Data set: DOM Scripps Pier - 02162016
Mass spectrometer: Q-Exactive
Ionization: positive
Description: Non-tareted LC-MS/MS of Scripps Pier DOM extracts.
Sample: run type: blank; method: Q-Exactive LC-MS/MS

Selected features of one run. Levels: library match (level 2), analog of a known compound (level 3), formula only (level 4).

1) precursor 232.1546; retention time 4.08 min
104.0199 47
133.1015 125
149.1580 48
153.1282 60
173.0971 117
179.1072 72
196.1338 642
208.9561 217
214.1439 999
The ion is C11H22NO4+.
Annotated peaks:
- 133.1015 C10H13+ (loss of CH9NO4)
- 153.1282 C10H17O+ (loss of CH5NO3)
- 179.1072 C11H15O2+ (loss of 2 H2O + NH3)
- 196.1338 C11H18NO2+ (loss of 2 H2O)
- 214.1439 C11H20NO3+ (loss of H2O)

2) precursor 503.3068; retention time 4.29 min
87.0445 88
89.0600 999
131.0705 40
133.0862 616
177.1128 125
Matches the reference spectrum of undecaethylene glycol. Formula C22H46O12, ion [M+H]+, structure O(CCOCCOCCOCCOCCO)CCOCCOCCOCCOCCOCCO. Belongs to Organic oxygen compounds / Organooxygen compounds.
Annotated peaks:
- 87.0445 C4H7O2+
- 89.0600 C4H9O2+ (piece *CCOCCO)
- 131.0705 C6H11O3+
- 133.0862 C6H13O3+ (piece *CCOCCOCCO)
- 177.1128 C8H17O4+ (piece *CCOCCOCCOCCO)

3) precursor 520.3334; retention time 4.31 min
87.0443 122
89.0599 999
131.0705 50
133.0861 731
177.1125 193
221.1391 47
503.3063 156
[M+NH4]+ of undecaethylene glycol (C22H46O12); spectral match. OCCOCCOCCOCCOCCOCCOCCOCCOCCOCCOCCO No standard was run, so an isomer is possible. Belongs to Organooxygen compounds.
Annotated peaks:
- 87.0443 C4H7O2+
- 89.0599 C4H9O2+ (piece *CCOCCO)
- 131.0705 C6H11O3+
- 133.0861 C6H13O3+ (piece *CCOCCOCCO)
- 177.1125 C8H17O4+ (piece *CCOCCOCCOCCO)
- 221.1391 C10H21O5+ (piece *CCOCCOCCOCCOCCO)
- 503.3063 C22H47O12+ (loss of NH3)

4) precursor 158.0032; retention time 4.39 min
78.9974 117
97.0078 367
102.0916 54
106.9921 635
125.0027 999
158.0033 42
No annotation.

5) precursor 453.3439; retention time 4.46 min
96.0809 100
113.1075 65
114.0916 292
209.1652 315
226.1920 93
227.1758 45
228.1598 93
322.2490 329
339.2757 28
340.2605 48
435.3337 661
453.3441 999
The ion is C24H45N4O4+. Likely class: Lactams.
Annotated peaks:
- 96.0809 C6H10N+
- 113.1075 C6H13N2+
- 114.0916 C6H12NO+
- 209.1652 C12H21N2O+
- 226.1920 C12H24N3O+
- 227.1758 C12H23N2O2+
- 228.1598 C12H22NO3+
- 322.2490 C18H32N3O2+ (loss of C6H13NO2)
- 339.2757 C18H35N4O2+ (loss of C6H10O2)
- 340.2605 C18H34N3O3+ (loss of C6H11NO)
- 435.3337 C24H43N4O3+ (loss of H2O)
- 453.3441 C24H45N4O4+ precursor

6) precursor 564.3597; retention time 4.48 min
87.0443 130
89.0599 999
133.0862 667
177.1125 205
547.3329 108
[M+NH4]+, C24H50O13, OCCOCCOCCOCCOCCOCCOCCOCCOCCOCCOCCOCCO, dodecaethylene glycol [level 2]. Compound class: Organic oxygen compounds / Organooxygen compounds.
Annotated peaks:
- 87.0443 C4H7O2+
- 89.0599 C4H9O2+ (piece *CCOCCO)
- 133.0862 C6H13O3+ (piece *CCOCCOCCO)
- 177.1125 C8H17O4+ (piece *CCOCCOCCOCCO)
- 547.3329 C24H51O13+ (loss of NH3)

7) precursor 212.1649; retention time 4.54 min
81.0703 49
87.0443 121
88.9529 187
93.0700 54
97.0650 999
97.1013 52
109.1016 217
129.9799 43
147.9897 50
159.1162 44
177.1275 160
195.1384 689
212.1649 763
The ion is C12H22NO2+.
Annotated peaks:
- 81.0703 C6H9+ (loss of C6H13NO2)
- 87.0443 C4H7O2+ (loss of C8H15N)
- 93.0700 C7H9+ (loss of C5H13NO2)
- 97.0650 C6H9O+ (loss of C6H13NO)
- 97.1013 C7H13+ (loss of C5H9NO2)
- 109.1016 C8H13+ (loss of C4H9NO2)
- 159.1162 C12H15+ (loss of 2 H2O + NH3)
- 177.1275 C12H17O+ (loss of H2O + NH3)
- 195.1384 C12H19O2+ (loss of NH3)
- 212.1649 C12H22NO2+ precursor

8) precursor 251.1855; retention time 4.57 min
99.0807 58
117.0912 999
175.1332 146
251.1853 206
The ion is C12H27O5+. Likely class: Organooxygen compounds.
Annotated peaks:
- 99.0807 C6H11O+ (loss of C6H16O4)
- 117.0912 C6H13O2+ (loss of C6H14O3)
- 175.1332 C9H19O3+ (loss of C3H8O2)
- 251.1853 C12H27O5+ precursor

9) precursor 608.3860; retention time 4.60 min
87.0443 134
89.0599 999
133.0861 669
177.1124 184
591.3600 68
Level 3: C26H54O14 | [M+NH4]+ | HO-PEG13-OH or isomer | O(CCOCCO)CCOCCOCCOCCOCCOCCOCCOCCOCCOCCOCCO.
Annotated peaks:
- 87.0443 C4H7O2+
- 89.0599 C4H9O2+
- 133.0861 C6H13O3+
- 177.1124 C8H17O4+

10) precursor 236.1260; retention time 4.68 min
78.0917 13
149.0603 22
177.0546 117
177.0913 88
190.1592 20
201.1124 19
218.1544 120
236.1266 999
Unassigned.

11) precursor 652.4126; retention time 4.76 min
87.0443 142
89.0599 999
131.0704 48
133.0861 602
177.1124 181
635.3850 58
Level 3: C28H58O15 | [M+NH4]+ | HO-PEG14-OH or isomer | C(COCCOCCOCCOCCOCCOCCOCCOCCO)OCCOCCOCCOCCOCCO.
Annotated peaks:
- 87.0443 C4H7O2+
- 89.0599 C4H9O2+
- 131.0704 C6H11O3+
- 133.0861 C6H13O3+
- 177.1124 C8H17O4+
- 635.3850 C28H59O15+ (loss of NH3)

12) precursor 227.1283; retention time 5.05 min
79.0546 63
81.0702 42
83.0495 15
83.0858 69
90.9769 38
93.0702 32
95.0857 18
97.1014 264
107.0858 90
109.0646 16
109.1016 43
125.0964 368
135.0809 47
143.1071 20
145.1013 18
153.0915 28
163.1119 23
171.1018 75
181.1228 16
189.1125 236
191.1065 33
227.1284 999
The ion is C12H19O4+.
Annotated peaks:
- 79.0546 C6H7+ (loss of C6H12O4)
- 81.0702 C6H9+ (loss of C6H10O4)
- 83.0495 C5H7O+ (loss of C7H12O3)
- 83.0858 C6H11+ (loss of C6H8O4)
- 93.0702 C7H9+ (loss of C5H10O4)
- 95.0857 C7H11+ (loss of C5H8O4)
- 97.1014 C7H13+ (loss of C5H6O4)
- 107.0858 C8H11+ (loss of C4H8O4)
- 109.0646 C7H9O+ (loss of C5H10O3)
- 109.1016 C8H13+ (loss of C4H6O4)
- 125.0964 C8H13O+ (loss of C4H6O3)
- 135.0809 C9H11O+ (loss of C3H8O3)
- 143.1071 C8H15O2+ (loss of C4H4O2)
- 145.1013 C11H13+ (loss of CH6O4)
- 153.0915 C9H13O2+ (loss of C3H6O2)
- 163.1119 C11H15O+ (loss of CH2O2 + H2O)
- 171.1018 C9H15O3+ (loss of C3H4O)
- 181.1228 C11H17O2+ (loss of CH2O2)
- 189.1125 C9H17O4+ (loss of C3H2)
- 191.1065 C12H15O2+ (loss of 2 H2O)
- 227.1284 C12H19O4+ precursor
